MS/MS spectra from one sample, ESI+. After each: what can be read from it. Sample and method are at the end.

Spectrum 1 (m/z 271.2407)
  57.0702/46 [C4H9+]
  69.0699/102 [C5H9+]
  81.0698/150 [C6H9+]
  83.0854/65 [C6H11+]
  93.0698/56 [C7H9+]
  95.0854/198 [C7H11+]
  105.0699/82 [C8H9+]
  107.0854/131 [C8H11+]
  109.1011/214 [C8H13+]
  113.0709/68
  119.0856/128 [C9H11+]
  121.1012/154 [C9H13+]
  123.1168/175 [C9H15+]
  133.1008/146 [C10H13+]
  135.1167/139 [C10H15+]
  137.1323/58 [C10H17+]
  145.1010/130 [C11H13+]
  147.1167/170 [C11H15+]
  149.1322/159 [C11H17+]
  159.1166/260 [C12H15+]
  161.1323/282 [C12H17+]
  163.1478/115 [C12H19+]
  173.1322/172 [C13H17+ (C7H14 lost)]
  175.1478/143 [C13H19+ (C7H12 lost)]
  177.1635/64 [C13H21+ (C7H10 lost)]
  187.0164/44
  187.1476/184 [C14H19+ (C6H12 lost)]
  189.1641/103 [C14H21+ (C6H10 lost)]
  201.1636/188 [C15H21+ (C5H10 lost)]
  207.0199/50
  215.1791/258 [C16H23+ (C4H8 lost)]
  225.0308/49
  229.1945/71 [C17H25+ (C3H6 lost)]
  230.2473/49
  243.2104/47 [C18H27+ (C2H4 lost)]
  271.2413/999 [C20H31+ precursor]
ID: Ion formula C20H31+; adduct and structure open. tR 6.4 min.

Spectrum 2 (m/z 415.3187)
  69.0700/32
  81.0698/33
  95.0856/111 [C7H11+]
  97.1009/42 [C7H13+]
  109.1011/92 [C8H13+]
  119.0855/999 [C9H11+]
  121.1011/44 [C9H13+]
  125.0958/31
  145.1009/39
  147.1167/41 [C11H15+]
  159.1165/38
  161.1317/35
  163.1473/34
  219.1741/163 [C15H23O+]
  255.2113/34
  269.1889/133 [C19H25O+]
  285.1840/44 [C19H25O2+]
  309.2584/33
  337.2877/38
  379.2971/205
  397.3104/175 [C27H41O2+ (H2O lost)]
ID: Ion formula C27H43O3+; adduct and structure open. Likely class: Steroids and steroid derivatives. tR 6.5 min.

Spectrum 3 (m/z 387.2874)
  67.0544/77 [C5H7+]
  81.0700/400 [C6H9+]
  93.0699/372 [C7H9+]
  95.0854/193 [C7H11+]
  105.0697/85 [C8H9+]
  107.0853/346 [C8H11+]
  109.1012/502 [C8H13+]
  116.0707/77
  119.0857/79 [C9H11+]
  121.1010/167 [C9H13+]
  123.1167/326 [C9H15+]
  133.1011/635 [C10H13+]
  135.1166/999 [C10H15+]
  137.1322/83 [C10H17+]
  143.0854/446 [C11H11+]
  145.1012/96 [C11H13+]
  147.1169/305 [C11H15+]
  149.1323/185 [C11H17+]
  161.1320/86 [C12H17+]
  177.0906/206
  185.1319/178 [C14H17+]
  187.1478/350 [C14H19+]
  189.1638/237 [C14H21+]
  199.1476/210
  201.1634/169 [C15H21+]
  203.1786/83 [C15H23+]
  215.1431/79
  233.1527/587 [C15H21O2+]
  241.1947/92 [C18H25+]
  267.2101/167
  281.2248/186
  323.2727/692 [C24H35+ (CH2O2 + H2O lost)]
  325.2885/156
  341.2829/232 [C24H37O+ (CH2O2 lost)]
  344.1419/82
  369.2782/241 [C25H37O2+ (H2O lost)]
ID: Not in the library, but it fragments like Betulonic acid (C=C(C)C1CCC2(C(=O)O)CCC3(C)C(CCC4C5(C)CCC(=O)C(C)(C)C5CCC43C)C12) offset by -68.0626 = -C5H8. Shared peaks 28, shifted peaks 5. That gives C25H38O3 ([M+H]+). The scaffold is a hypothesis. tR 6.7 min.

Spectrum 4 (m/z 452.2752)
  62.0602/420 [C2H8NO+]
  81.0697/176 [C6H9+]
  83.0855/194 [C6H11+]
  93.0697/53 [C7H9+]
  95.0855/186 [C7H11+]
  97.0649/177 [C6H9O+]
  97.1009/58 [C7H13+]
  107.0855/91 [C8H11+]
  109.1011/91 [C8H13+]
  115.0860/57
  121.1010/243 [C9H13+]
  123.1168/48 [C9H15+]
  129.0546/188 [C6H9O3+]
  135.1166/179 [C10H15+]
  137.0687/54
  137.1322/58 [C10H17+]
  143.0707/40 [C7H11O3+]
  145.1017/69 [C11H13+]
  149.0960/61 [C10H13O+]
  149.1326/85 [C11H17+]
  155.0104/135 [C3H8O5P+]
  159.1165/74 [C12H15+]
  161.1320/65 [C12H17+]
  185.1327/72 [C14H17+]
  199.1482/44 [C15H19+]
  201.1631/84 [C15H21+]
  219.2104/254 [C16H27+]
  237.2218/78 [C16H29O+]
  280.2642/230 [C18H34NO+]
  296.0744/41
  311.2575/999 [C19H35O3+]
  351.2419/39
  371.1650/49
  405.3094/58
  410.2706/47
  411.2484/71
ID: LPE 16:1, C21H42NO7P, [M+H]+; lysophosphatidylethanolamine by its class-specific fragments. tR 6.5 min.

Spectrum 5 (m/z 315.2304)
  81.0698/142 [C6H9+]
  93.0698/30 [C7H9+]
  95.0855/201 [C7H11+]
  107.0856/76 [C8H11+]
  109.1010/34 [C8H13+]
  121.0647/999 [C8H9O+]
  121.1012/54 [C9H13+]
  133.0646/31 [C9H9O+]
  135.0804/125 [C9H11O+]
  135.1170/36 [C10H15+]
  137.1326/93 [C10H17+]
  147.0803/130 [C10H11O+]
  149.1324/78 [C11H17+]
  161.0960/76 [C11H13O+]
  163.1480/476 [C12H19+]
  173.0958/107 [C12H13O+]
  177.1634/36 [C13H21+]
  187.1115/44 [C13H15O+]
  201.1277/44 [C14H17O+]
  297.2210/57 [C21H29O+ (H2O lost)]
ID: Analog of Methandrostenolone (CC12C=CC(=O)C=C1CCC1C2CCC2(C)C1CCC2(C)O); mass difference +14.0157, +CH2. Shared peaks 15, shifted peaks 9. Formula C21H30O2, [M+H]+. Reads as one more CH2 (methylated form or homolog). tR 6.5 min.

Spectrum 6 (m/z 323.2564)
  57.0703/71 [C4H9+]
  69.0700/508 [C5H9+]
  81.0696/238 [C6H9+]
  83.0855/220 [C6H11+]
  85.0649/50 [C5H9O+]
  95.0852/365 [C7H11+]
  97.1012/41 [C7H13+]
  99.0804/193 [C6H11O+]
  109.1012/234 [C8H13+]
  113.0961/72 [C7H13O+]
  121.1011/180 [C9H13+]
  123.1165/149 [C9H15+]
  125.1325/153 [C9H17+]
  135.1166/566 [C10H15+]
  137.1323/137 [C10H17+]
  143.1431/159 [C9H19O+]
  149.1324/578 [C11H17+]
  151.1490/58
  163.1477/297 [C12H19+]
  175.1476/38
  177.1639/131 [C13H21+]
  181.1223/219 [C11H17O2+]
  189.1645/66 [C14H21+]
  191.1779/54
  231.9000/74
  235.1687/41 [C15H23O2+ (C5H12O lost)]
  241.8833/41
  258.8973/53
  259.2412/196 [C19H31+ (CH2O2 + H2O lost)]
  259.8977/135
  269.2273/42
  270.9867/170
  277.2520/999 [C19H33O+ (CH2O2 lost)]
  287.2364/205 [C20H31O+ (2 H2O lost)]
  300.9963/80
  305.2465/308 [C20H33O2+ (H2O lost)]
ID: C20H35O3+; most likely C20H34O3 as [M+H]+. No structure assigned. Likely class: Prenol lipids. tR 6.7 min.
Chance of each structure for C20H34O3 [M+H]+: Imbricatolic Acid, C=C1CCC2C(C)(C(=O)O)CCCC2(C)C1CCC(C)CCO, p=13%; none of these, p=87%

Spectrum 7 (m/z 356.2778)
  57.0703/35
  60.0446/163 [C2H6NO+]
  67.0543/177 [C5H7+]
  69.0701/60 [C5H9+]
  81.0699/315 [C6H9+]
  85.1011/126 [C6H13+]
  95.0855/498 [C7H11+]
  107.0855/52 [C8H11+]
  109.1012/413 [C8H13+]
  113.0958/231 [C7H13O+]
  114.1277/85 [C7H16N+]
  121.1011/67 [C9H13+]
  123.1166/193 [C9H15+]
  133.1007/99 [C10H13+]
  137.1329/65 [C10H17+]
  149.1324/69 [C11H17+]
  151.1117/71 [C10H15O+]
  163.1483/61 [C12H19+]
  167.1427/74 [C11H19O+]
  168.1382/516 [C10H18NO+]
  186.1486/999 [C10H20NO2+]
  187.1325/78 [C10H19O3+]
  210.1484/484 [C12H20NO2+]
  217.0487/90
  218.0534/73
  261.2205/153 [C18H29O+ (C2H9NO3 lost)]
  278.2485/136 [C18H32NO+ (C2H6O3 lost)]
  279.2312/354 [C18H31O2+ (C2H7NO2 lost)]
  296.2580/683 [C18H34NO2+ (C2H4O2 lost)]
  296.2941/178
  297.2968/60
  309.8976/43
  314.2694/34
  320.2577/100 [C20H34NO2+ (2 H2O lost)]
  338.2667/141
  356.2788/476 [C20H38NO4+ precursor]
ID: Ion formula C20H38NO4+; adduct and structure open. tR 6.6 min.

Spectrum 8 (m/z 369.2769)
  67.0541/74 [C5H7+]
  81.0700/272 [C6H9+]
  83.0855/97 [C6H11+]
  93.0697/359 [C7H9+]
  95.0855/312 [C7H11+]
  105.0695/89 [C8H9+]
  107.0852/296 [C8H11+]
  109.1012/545 [C8H13+]
  113.0709/81
  115.0861/69
  121.1010/93 [C9H13+]
  123.1167/145 [C9H15+]
  131.0852/101 [C10H11+]
  133.1012/562 [C10H13+]
  135.1166/999 [C10H15+]
  137.0686/289
  143.0855/265 [C11H11+]
  145.1011/135 [C11H13+]
  147.1166/276 [C11H15+]
  159.1167/128 [C12H15+]
  161.1328/106 [C12H17+]
  171.1162/71 [C13H15+]
  177.0905/165 [C11H13O2+]
  185.1319/107 [C14H17+]
  187.1481/263 [C14H19+]
  201.1637/153 [C15H21+]
  213.1640/85 [C16H21+]
  215.1424/74 [C15H19O+]
  233.1535/385 [C15H21O2+]
  241.1955/126 [C18H25+]
  253.1935/93
  267.2112/125 [C20H27+]
  323.2736/861 [C24H35+ (CH2O2 lost)]
  327.0764/687
  328.0807/264
  369.2775/311 [C25H37O2+ precursor]
ID: Ion formula C25H37O2+; adduct and structure open. Likely class: Prenol lipids. tR 6.7 min.

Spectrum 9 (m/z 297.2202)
  81.0698/198 [C6H9+]
  93.0698/66 [C7H9+]
  95.0854/286 [C7H11+]
  107.0855/162 [C8H11+]
  109.1010/95 [C8H13+]
  113.0709/305
  121.0647/999 [C8H9O+]
  121.1014/105 [C9H13+]
  135.0804/123 [C9H11O+]
  135.1167/92 [C10H15+]
  147.0803/279 [C10H11O+]
  149.1325/100 [C11H17+]
  159.0803/88 [C11H11O+]
  161.0961/87 [C11H13O+]
  163.1479/667 [C12H19+]
  171.0210/144
  173.0770/80
  173.0960/299 [C12H13O+]
  175.1479/63 [C13H19+]
  177.1634/93 [C13H21+]
  187.0161/69
  187.1117/66 [C13H15O+]
  189.1629/68 [C14H21+]
  201.0717/988
  201.1268/68 [C14H17O+ (C7H12 lost)]
  214.9743/124
  215.0108/219
  219.0828/113
  224.0874/80
  228.0191/158
  232.9832/81
  233.0207/111
  234.0390/155
  256.2625/67
  274.0241/88
  297.2206/194 [C21H29O+ precursor]
ID: Ion formula C21H29O+; adduct and structure open. Likely class: Steroids and steroid derivatives. tR 6.5 min.
Chance of each structure: C=CC1CCC2C3CCC4=CC(=O)C=CC4(C)C3CCC12C as [M+H]+, p=14%; CCC1(O)CCC2C3CCC4=CC(=O)C=CC4(C)C3CCC21C as [M+H-H2O]+, p=12%; Carijodienone, C=CC1CCC2C3CCC4(C=CC(=O)C=C4C)C3CCC12C as [M+H]+, p=8%; CC12CCC3C(CCC4=CC(=O)C=CC43C)C1C1CCC1C2 as [M+H]+, p=5%; CC=C1CCC2C3CCC4=CC(=O)C=CC4(C)C3CCC12C as [M+H]+, p=5%; none of these, p=56%

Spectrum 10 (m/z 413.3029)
  69.0700/999 [C5H9+]
  73.0648/110 [C4H9O+]
  81.0699/123 [C6H9+]
  83.0855/39
  85.0646/32
  95.0854/204 [C7H11+]
  97.0648/287 [C6H9O+]
  99.0804/38
  107.0852/51 [C8H11+]
  109.1011/205 [C8H13+]
  115.0752/433 [C6H11O2+]
  119.0851/31
  121.0648/993 [C8H9O+]
  121.1012/92 [C9H13+]
  122.0683/32
  123.0441/207 [C7H7O2+]
  123.1169/41 [C9H15+]
  135.0803/142 [C9H11O+]
  135.1168/450 [C10H15+]
  147.0806/136 [C10H11O+]
  149.1324/102 [C11H17+]
  161.0961/90 [C11H13O+]
  161.1322/30
  163.1125/36
  163.1483/95 [C12H19+]
  173.0964/91 [C12H13O+]
  191.1435/91 [C13H19O+]
  203.1788/37
  245.1505/112
  269.1890/109 [C19H25O+]
  286.9639/44
  298.9626/32
  316.9730/40
  395.2934/49 [C27H39O2+ (H2O lost)]
  413.3057/132 [C27H41O3+ precursor]
ID: Ion formula C27H41O3+; adduct and structure open. Likely class: Steroids and steroid derivatives. tR 6.8 min.

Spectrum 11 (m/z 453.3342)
  81.0699/190 [C6H9+]
  93.0700/194 [C7H9+]
  95.0854/530 [C7H11+]
  105.0696/95 [C8H9+]
  107.0853/328 [C8H11+]
  109.1013/430 [C8H13+]
  111.0804/449 [C7H11O+]
  119.0853/355 [C9H11+]
  121.1008/318 [C9H13+]
  123.1166/243 [C9H15+]
  133.1012/297 [C10H13+]
  135.1168/316 [C10H15+]
  145.1014/334 [C11H13+]
  147.1169/315 [C11H15+]
  149.1327/370 [C11H17+]
  159.1169/280 [C12H15+]
  161.1319/385 [C12H17+]
  163.1481/305 [C12H19+]
  173.1323/265 [C13H17+]
  175.1478/427 [C13H19+]
  177.1636/330 [C13H21+]
  185.1322/107 [C14H17+]
  187.1478/378 [C14H19+]
  189.1638/401 [C14H21+]
  199.1482/264 [C15H19+]
  201.1634/999 [C15H21+]
  203.1791/336 [C15H23+]
  205.1586/175 [C14H21O+]
  213.1638/221 [C16H21+]
  241.1944/93 [C18H25+]
  245.1533/198 [C16H21O2+]
  253.1970/124
  299.2000/182 [C20H27O2+]
  371.1600/176
  407.3315/460 [C29H43O+ (CH2O2 lost)]
  435.3266/173 [C30H43O2+ (H2O lost)]
ID: Ion formula C30H45O3+; adduct and structure open. tR 6.7 min.

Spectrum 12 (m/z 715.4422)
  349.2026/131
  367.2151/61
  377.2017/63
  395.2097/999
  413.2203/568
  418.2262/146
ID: Unknown. tR 6.5 min.

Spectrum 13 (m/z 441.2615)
  71.0492/63 [C4H7O+]
  81.0700/99 [C6H9+]
  83.0858/72 [C6H11+]
  95.0855/276 [C7H11+]
  99.0440/248 [C5H7O2+]
  107.0856/106 [C8H11+]
  109.1011/305 [C8H13+]
  119.0854/94 [C9H11+]
  121.0648/999 [C8H9O+]
  121.1009/230 [C9H13+]
  123.1167/81 [C9H15+]
  127.0390/340 [C6H7O3+]
  133.1010/372 [C10H13+]
  135.0803/269 [C9H11O+]
  135.1167/97 [C10H15+]
  137.1325/68 [C10H17+]
  145.0497/252 [C6H9O4+]
  147.0802/111 [C10H11O+]
  147.1167/193 [C11H15+]
  149.1322/80 [C11H17+]
  159.1167/263 [C12H15+]
  161.1319/178 [C12H17+]
  163.1480/402 [C12H19+]
  165.0903/81 [C10H13O2+]
  173.0956/211 [C12H13O+]
  175.1482/67 [C13H19+]
  187.1481/71 [C14H19+]
  189.1640/110 [C14H21+]
  193.0859/215 [C11H13O3+]
  203.1435/87 [C14H19O+]
  203.1786/83 [C15H23+]
  211.0964/89 [C11H15O4+]
  229.1585/191 [C16H21O+]
  267.1737/780 [C19H23O+]
  423.2517/280 [C27H35O4+ (H2O lost)]
  441.2559/483
ID: Ion formula C27H37O5+; adduct and structure open. Likely class: Steroids and steroid derivatives. tR 6.6 min.

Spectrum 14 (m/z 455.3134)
  81.0701/96
  93.0698/88 [C7H9+]
  95.0854/300 [C7H11+]
  107.0855/289 [C8H11+]
  109.1010/273 [C8H13+]
  115.0865/113
  119.0850/410 [C9H11+]
  121.1010/258 [C9H13+]
  123.1162/125 [C9H15+]
  133.1009/377 [C10H13+]
  135.0794/79
  135.1168/84 [C10H15+]
  145.1008/221 [C11H13+]
  147.1165/86 [C11H15+]
  149.1326/278 [C11H17+]
  159.1167/120 [C12H15+]
  161.1323/496 [C12H17+]
  163.1483/303 [C12H19+]
  173.1322/282 [C13H17+]
  175.1482/360 [C13H19+]
  185.1325/245 [C14H17+]
  187.1480/532 [C14H19+]
  189.1276/281 [C13H17O+]
  189.1636/443 [C14H21+]
  191.1429/114
  199.1472/110
  201.1633/999 [C15H21+]
  203.1427/120
  203.1786/259 [C15H23+]
  215.1793/77
  229.1593/93
  247.1688/75 [C16H23O2+]
  283.2255/130
  391.2993/127 [C28H39O+ (CH2O2 + H2O lost)]
  409.3106/75 [C28H41O2+ (CH2O2 lost)]
  455.3161/128 [C29H43O4+ precursor]
ID: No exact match. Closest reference: arjunic acid, CC1(C)CCC2(C(=O)O)CCC3(C)C(=CCC4C5(C)CC(O)C(O)C(C)(C)C5CCC43C)C2C1O ([M+H-H2O]+ 471.3469), shifted by -16.0313 (-CH4). (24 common, 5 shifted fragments) Ion formula C29H43O4+. The link is tentative. tR 6.6 min.

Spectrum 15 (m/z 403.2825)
  67.0544/61 [C5H7+]
  69.0701/95 [C5H9+]
  81.0699/138 [C6H9+]
  93.0699/139 [C7H9+]
  95.0855/137 [C7H11+]
  105.0700/134 [C8H9+]
  107.0853/140 [C8H11+]
  109.1012/135 [C8H13+]
  123.1164/176 [C9H15+]
  131.0855/288 [C10H11+]
  133.1013/194 [C10H13+]
  135.1171/145 [C10H15+]
  139.1117/225 [C9H15O+]
  145.1014/187 [C11H13+]
  147.1163/177 [C11H15+]
  153.1270/58 [C10H17O+]
  159.1167/111 [C12H15+]
  161.1328/99 [C12H17+]
  171.1376/96 [C10H19O2+]
  177.0907/228 [C11H13O2+]
  187.1481/487 [C14H19+]
  189.1639/133 [C14H21+]
  199.1482/97 [C15H19+]
  201.1634/176 [C15H21+]
  205.1588/125 [C14H21O+]
  215.1430/133 [C15H19O+]
  233.1533/999 [C15H21O2+]
  239.1796/120 [C18H23+]
  265.1953/106
  283.2061/57 [C20H27O+]
  283.2631/333 [C18H35O2+]
  284.2655/144
  321.2568/146 [C24H33+ (CH6O4 lost)]
  339.2685/363 [C24H35O+ (CH2O2 + H2O lost)]
  357.2782/63 [C24H37O2+ (CH2O2 lost)]
  403.2812/145 [C25H39O4+ precursor]
ID: Ion formula probably C25H39O4+. tR 6.6 min.

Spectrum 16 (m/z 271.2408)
  55.0546/26 [C4H7+]
  57.0702/26 [C4H9+]
  69.0700/111 [C5H9+]
  81.0698/157 [C6H9+]
  83.0854/75 [C6H11+]
  93.0698/53 [C7H9+]
  95.0855/230 [C7H11+]
  97.1012/42 [C7H13+]
  105.0699/94 [C8H9+]
  107.0855/127 [C8H11+]
  109.1011/228 [C8H13+]
  119.0854/127 [C9H11+]
  121.1011/177 [C9H13+]
  123.1168/216 [C9H15+]
  131.0853/36 [C10H11+]
  133.1010/129 [C10H13+]
  135.1167/138 [C10H15+]
  137.1324/112 [C10H17+]
  145.1011/137 [C11H13+]
  147.1167/224 [C11H15+]
  149.1325/131 [C11H17+]
  151.1478/74 [C11H19+]
  159.1168/236 [C12H15+]
  161.1326/133 [C12H17+]
  163.1480/104 [C12H19+]
  173.1323/190 [C13H17+ (C7H14 lost)]
  175.1482/171 [C13H19+ (C7H12 lost)]
  177.1633/61 [C13H21+ (C7H10 lost)]
  187.1479/268 [C14H19+ (C6H12 lost)]
  189.1638/122 [C14H21+ (C6H10 lost)]
  201.1636/216 [C15H21+ (C5H10 lost)]
  215.1794/243 [C16H23+ (C4H8 lost)]
  229.1945/71 [C17H25+ (C3H6 lost)]
  230.2475/27
  243.2102/49 [C18H27+ (C2H4 lost)]
  271.2416/999 [C20H31+ precursor]
ID: Ion formula C20H31+; adduct and structure open. tR 6.8 min.

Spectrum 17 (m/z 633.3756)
  81.0700/46 [C6H9+]
  95.0853/110 [C7H11+]
  107.0852/55 [C8H11+]
  109.1013/104 [C8H13+]
  119.0490/35
  119.0858/86 [C9H11+]
  121.1012/91 [C9H13+]
  125.0966/75 [C8H13O+]
  127.0752/42 [C7H11O2+]
  133.1012/94 [C10H13+]
  135.1167/54 [C10H15+]
  145.1009/50 [C11H13+]
  147.0439/999 [C9H7O2+]
  147.1165/43 [C11H15+]
  159.1171/90 [C12H15+]
  161.1329/112 [C12H17+]
  165.0544/101 [C9H9O3+]
  171.1164/55 [C13H15+]
  173.1318/91 [C13H17+]
  175.1477/53 [C13H19+]
  185.1323/143 [C14H17+]
  187.1479/206 [C14H19+]
  189.1640/34
  197.1328/32
  199.1478/136 [C15H19+]
  201.1630/163 [C15H21+]
  211.1486/35
  213.1635/173 [C16H21+]
  215.1796/34
  219.1734/37
  405.3134/105 [C29H41O+]
ID: C39H53O7+; most likely C39H52O7 as [M+H]+. No structure assigned. tR 6.6 min.

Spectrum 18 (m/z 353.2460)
  81.0698/96 [C6H9+]
  93.0698/63 [C7H9+]
  95.0854/126 [C7H11+]
  105.0699/65 [C8H9+]
  107.0855/84 [C8H11+]
  109.1011/76 [C8H13+]
  119.0853/87 [C9H11+]
  121.0647/999 [C8H9O+]
  121.1010/99 [C9H13+]
  133.1009/86 [C10H13+]
  135.0803/202 [C9H11O+]
  135.1167/75 [C10H15+]
  145.1010/116 [C11H13+]
  147.0803/565 [C10H11O+]
  147.1168/62 [C11H15+]
  149.1325/70 [C11H17+]
  159.0806/82 [C11H11O+]
  159.1167/134 [C12H15+]
  161.0960/227 [C11H13O+]
  161.1323/79 [C12H17+]
  171.0803/76 [C12H11O+]
  173.0960/316 [C12H13O+]
  175.1118/82 [C12H15O+]
  175.1478/161 [C13H19+]
  187.1118/86 [C13H15O+]
  199.0393/69
  199.1114/66 [C14H15O+]
  201.1634/287 [C15H21+]
  213.1276/64 [C15H17O+]
  213.1630/71 [C16H21+]
  215.1790/102 [C16H23+]
  217.0492/174
  227.1790/122 [C17H23+]
  233.1897/71 [C16H25O+]
  335.2362/517 [C24H31O+ (H2O lost)]
  353.2471/311 [C24H33O2+ precursor]
ID: Ion formula C24H33O2+; adduct and structure open. Likely class: Steroids and steroid derivatives. tR 6.8 min.

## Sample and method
Species named by the depositors: Mammalia
Instrument: Q Exactive
Study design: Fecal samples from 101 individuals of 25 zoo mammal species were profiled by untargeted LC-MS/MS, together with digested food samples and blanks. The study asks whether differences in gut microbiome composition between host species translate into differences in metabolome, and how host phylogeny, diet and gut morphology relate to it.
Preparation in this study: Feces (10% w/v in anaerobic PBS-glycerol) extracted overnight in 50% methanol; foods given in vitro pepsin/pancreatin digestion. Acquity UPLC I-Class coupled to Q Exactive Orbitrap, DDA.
Method: LC-MS/MS, Q Exactive, DDA
Data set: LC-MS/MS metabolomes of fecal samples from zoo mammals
